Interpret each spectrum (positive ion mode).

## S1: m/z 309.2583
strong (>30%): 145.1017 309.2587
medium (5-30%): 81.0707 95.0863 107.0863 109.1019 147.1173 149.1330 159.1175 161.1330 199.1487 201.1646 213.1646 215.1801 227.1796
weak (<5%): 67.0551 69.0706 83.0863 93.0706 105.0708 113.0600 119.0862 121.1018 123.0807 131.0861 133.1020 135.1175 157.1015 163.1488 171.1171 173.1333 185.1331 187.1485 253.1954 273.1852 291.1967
The ion is C23H33+. Possibly formed in the source. It comes off at 19.8 min.
Peaks: 67.0551 C5H7+ | 81.0707 C6H9+ | 83.0863 C6H11+ | 93.0706 C7H9+ | 95.0863 C7H11+ | 105.0708 C8H9+ | 107.0863 C8H11+ | 109.1019 C8H13+ | 119.0862 C9H11+ (loss of C14H22) | 121.1018 C9H13+ (loss of C14H20) | 131.0861 C10H11+ (loss of C13H22) | 133.1020 C10H13+ (loss of C13H20) | 135.1175 C10H15+ (loss of C13H18) | 145.1017 C11H13+ (loss of C12H20) | 147.1173 C11H15+ (loss of C12H18) | 149.1330 C11H17+ (loss of C12H16) | 159.1175 C12H15+ (loss of C11H18) | 161.1330 C12H17+ (loss of C11H16) | 163.1488 C12H19+ (loss of C11H14) | 173.1333 C13H17+ (loss of C10H16) | 185.1331 C14H17+ (loss of C9H16) | 187.1485 C14H19+ (loss of C9H14) | 199.1487 C15H19+ (loss of C8H14) | 201.1646 C15H21+ (loss of C8H12) | 213.1646 C16H21+ (loss of C7H12) | 215.1801 C16H23+ (loss of C7H10) | 309.2587 C23H33+ precursor

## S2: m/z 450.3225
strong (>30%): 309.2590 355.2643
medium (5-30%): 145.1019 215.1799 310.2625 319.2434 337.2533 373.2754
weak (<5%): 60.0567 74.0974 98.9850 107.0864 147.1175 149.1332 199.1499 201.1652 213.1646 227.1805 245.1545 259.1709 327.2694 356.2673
The ion is C26H44NO5+. Likely class: Steroids and steroid derivatives. It comes off at 19.8 min.
Peaks: 145.1019 C11H13+ | 147.1175 C11H15+ | 149.1332 C11H17+ | 215.1799 C16H23+ | 245.1545 C16H21O2+ | 259.1709 C17H23O2+ (loss of C9H21NO3) | 309.2590 C23H33+ (loss of C3H11NO5) | 319.2434 C24H31+ (loss of C2H13NO5) | 337.2533 C24H33O+ (loss of C2H11NO4) | 355.2643 C24H35O2+ (loss of C2H9NO3) | 373.2754 C24H37O3+ (loss of C2H7NO2)

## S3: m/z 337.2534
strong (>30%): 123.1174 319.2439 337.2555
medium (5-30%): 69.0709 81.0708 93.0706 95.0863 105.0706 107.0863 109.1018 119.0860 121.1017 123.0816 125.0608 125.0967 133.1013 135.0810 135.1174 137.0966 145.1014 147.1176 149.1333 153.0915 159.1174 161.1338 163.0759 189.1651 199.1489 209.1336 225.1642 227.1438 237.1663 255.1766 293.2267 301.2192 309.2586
Tentative composition C24H33O+. Possibly formed in the source. It comes off at 19.8 min.
Peaks: 69.0709 C5H9+ | 81.0708 C6H9+ | 93.0706 C7H9+ | 95.0863 C7H11+ | 105.0706 C8H9+ | 107.0863 C8H11+ | 109.1018 C8H13+ | 119.0860 C9H11+ | 121.1017 C9H13+ | 123.0816 C8H11O+ | 123.1174 C9H15+ | 125.0967 C8H13O+ | 133.1013 C10H13+ | 135.0810 C9H11O+ | 135.1174 C10H15+ | 137.0966 C9H13O+ | 145.1014 C11H13+ (loss of C13H20O) | 147.1176 C11H15+ (loss of C13H18O) | 149.1333 C11H17+ (loss of C13H16O) | 159.1174 C12H15+ (loss of C12H18O) | 161.1338 C12H17+ (loss of C12H16O) | 189.1651 C14H21+ (loss of C10H12O) | 199.1489 C15H19+ (loss of C9H14O) | 209.1336 C16H17+ (loss of C8H16O) | 225.1642 C17H21+ (loss of C7H12O) | 227.1438 C16H19O+ (loss of C8H14) | 255.1766 C18H23O+ (loss of C6H10) | 309.2586 C23H33+ (loss of CO) | 319.2439 C24H31+ (loss of H2O) | 337.2555 C24H33O+ precursor

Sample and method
Source given for the study: C57BL/6
Instrument: Q-Exactive
Study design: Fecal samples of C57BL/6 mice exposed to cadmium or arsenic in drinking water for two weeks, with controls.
Run details: method: nanoLC Q-Exactive positive DDA
Data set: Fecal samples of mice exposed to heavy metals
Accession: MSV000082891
